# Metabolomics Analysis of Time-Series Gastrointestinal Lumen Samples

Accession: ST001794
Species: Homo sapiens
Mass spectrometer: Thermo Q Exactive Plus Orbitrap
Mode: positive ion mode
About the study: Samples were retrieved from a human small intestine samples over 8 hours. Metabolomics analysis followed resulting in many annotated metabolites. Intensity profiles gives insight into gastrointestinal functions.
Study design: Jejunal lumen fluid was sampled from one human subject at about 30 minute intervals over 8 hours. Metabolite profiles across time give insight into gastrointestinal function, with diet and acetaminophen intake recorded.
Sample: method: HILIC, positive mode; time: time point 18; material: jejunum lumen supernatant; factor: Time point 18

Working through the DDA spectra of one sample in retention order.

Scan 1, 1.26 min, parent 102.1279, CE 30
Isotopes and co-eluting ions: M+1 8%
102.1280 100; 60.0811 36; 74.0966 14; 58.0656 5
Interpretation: The ion is C6H16N+. Class: Organonitrogen compounds.
Assigned peaks: 58.0656 C3H8N+ loss of C3H8 | 60.0811 C3H10N+ loss of C3H6 | 74.0966 C4H12N+ loss of C2H4 | 102.1280 C6H16N+ precursor

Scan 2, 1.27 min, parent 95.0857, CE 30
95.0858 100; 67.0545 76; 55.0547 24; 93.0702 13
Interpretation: The ion is C7H11+.
Assigned peaks: 55.0547 C4H7+ loss of C3H4 | 67.0545 C5H7+ loss of C2H4 | 95.0858 C7H11+ precursor

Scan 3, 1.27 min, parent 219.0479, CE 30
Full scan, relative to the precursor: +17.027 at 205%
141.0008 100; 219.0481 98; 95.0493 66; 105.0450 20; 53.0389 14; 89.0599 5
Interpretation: Ion C12H11O2S+, likely [M+H]+ of C12H10O2S; structure open. Class: Benzene and substituted derivatives.
Assigned peaks: 53.0389 C4H5+ loss of C8H6O2S | 95.0493 C6H7O+ loss of C6H4OS | 141.0008 C6H5O2S+ loss of C6H6 | 219.0481 C12H11O2S+ precursor
Structure candidates for C12H10O2S [M+H]+, most likely first: Diphenylsulfone, O=S(=O)(c1ccccc1)c1ccccc1 (45%) | other (55%)

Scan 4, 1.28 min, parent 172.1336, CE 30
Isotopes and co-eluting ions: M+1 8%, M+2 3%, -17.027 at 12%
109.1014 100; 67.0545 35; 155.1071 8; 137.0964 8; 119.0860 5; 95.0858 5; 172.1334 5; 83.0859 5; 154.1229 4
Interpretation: The ion is C9H18NO2+.
Assigned peaks: 67.0545 C5H7+ loss of C4H11NO2 | 83.0859 C6H11+ loss of C3H7NO2 | 95.0858 C7H11+ loss of C2H7NO2 | 109.1014 C8H13+ loss of CH5NO2 | 119.0860 C9H11+ loss of 2 H2O + NH3 | 137.0964 C9H13O+ loss of H2O + NH3 | 154.1229 C9H16NO+ loss of H2O | 155.1071 C9H15O2+ loss of NH3 | 172.1334 C9H18NO2+ precursor

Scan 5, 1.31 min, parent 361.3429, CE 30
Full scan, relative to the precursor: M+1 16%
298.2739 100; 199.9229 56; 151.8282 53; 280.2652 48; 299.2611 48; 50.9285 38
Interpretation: Unassigned.

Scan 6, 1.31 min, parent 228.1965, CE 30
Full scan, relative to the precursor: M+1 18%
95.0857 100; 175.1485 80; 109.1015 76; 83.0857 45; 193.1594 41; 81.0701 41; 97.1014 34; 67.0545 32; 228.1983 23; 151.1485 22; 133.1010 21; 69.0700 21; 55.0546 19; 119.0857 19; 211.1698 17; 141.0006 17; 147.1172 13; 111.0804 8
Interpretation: The ion is C13H26NO2+. Class: Fatty Acyls.
Assigned peaks: 55.0546 C4H7+ loss of C9H19NO2 | 67.0545 C5H7+ loss of C8H19NO2 | 69.0700 C5H9+ loss of C8H17NO2 | 81.0701 C6H9+ loss of C7H17NO2 | 83.0857 C6H11+ loss of C7H15NO2 | 95.0857 C7H11+ loss of C6H15NO2 | 97.1014 C7H13+ loss of C6H13NO2 | 109.1015 C8H13+ loss of C5H13NO2 | 111.0804 C7H11O+ loss of C6H15NO | 119.0857 C9H11+ loss of C4H15NO2 | 133.1010 C10H13+ loss of C3H13NO2 | 147.1172 C11H15+ loss of C2H11NO2 | 151.1485 C11H19+ loss of C2H7NO2 | 175.1485 C13H19+ loss of 2 H2O + NH3 | 193.1594 C13H21O+ loss of H2O + NH3 | 211.1698 C13H23O2+ loss of NH3 | 228.1983 C13H26NO2+ precursor

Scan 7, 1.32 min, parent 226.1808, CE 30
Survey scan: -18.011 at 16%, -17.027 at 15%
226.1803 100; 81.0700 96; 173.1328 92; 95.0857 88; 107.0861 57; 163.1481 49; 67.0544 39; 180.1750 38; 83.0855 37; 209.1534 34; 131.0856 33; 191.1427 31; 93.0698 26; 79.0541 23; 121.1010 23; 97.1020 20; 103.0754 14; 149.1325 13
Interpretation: Level 3: related to the [M+H-H2O]+ ion of Brassylic acid, O=C(O)CCCCCCCCCCCC(=O)O, with +HN -O (-0.9840 Da). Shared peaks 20, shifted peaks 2. That gives C13H24NO2+. The link is tentative.
Assigned peaks: 79.0541 C6H7+ loss of C7H17NO2 | 81.0700 C6H9+ loss of C7H15NO2 | 83.0855 C6H11+ loss of C7H13NO2 | 93.0698 C7H9+ loss of C6H15NO2 | 95.0857 C7H11+ loss of C6H13NO2 | 97.1020 C7H13+ loss of C6H11NO2 | 107.0861 C8H11+ loss of C5H13NO2 | 121.1010 C9H13+ loss of C4H11NO2 | 131.0856 C10H11+ loss of C3H13NO2 | 149.1325 C11H17+ loss of C2H7NO2 | 163.1481 C12H19+ loss of CH5NO2 | 173.1328 C13H17+ loss of 2 H2O + NH3 | 180.1750 C12H22N+ loss of CH2O2 | 191.1427 C13H19O+ loss of H2O + NH3 | 209.1534 C13H21O2+ loss of NH3 | 226.1803 C13H24NO2+ precursor

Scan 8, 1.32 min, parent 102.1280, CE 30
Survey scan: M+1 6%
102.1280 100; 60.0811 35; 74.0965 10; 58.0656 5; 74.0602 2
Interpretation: The ion is C6H16N+. Class: Organonitrogen compounds.
Assigned peaks: 58.0656 C3H8N+ loss of C3H8 | 60.0811 C3H10N+ loss of C3H6 | 74.0965 C4H12N+ loss of C2H4 | 102.1280 C6H16N+ precursor
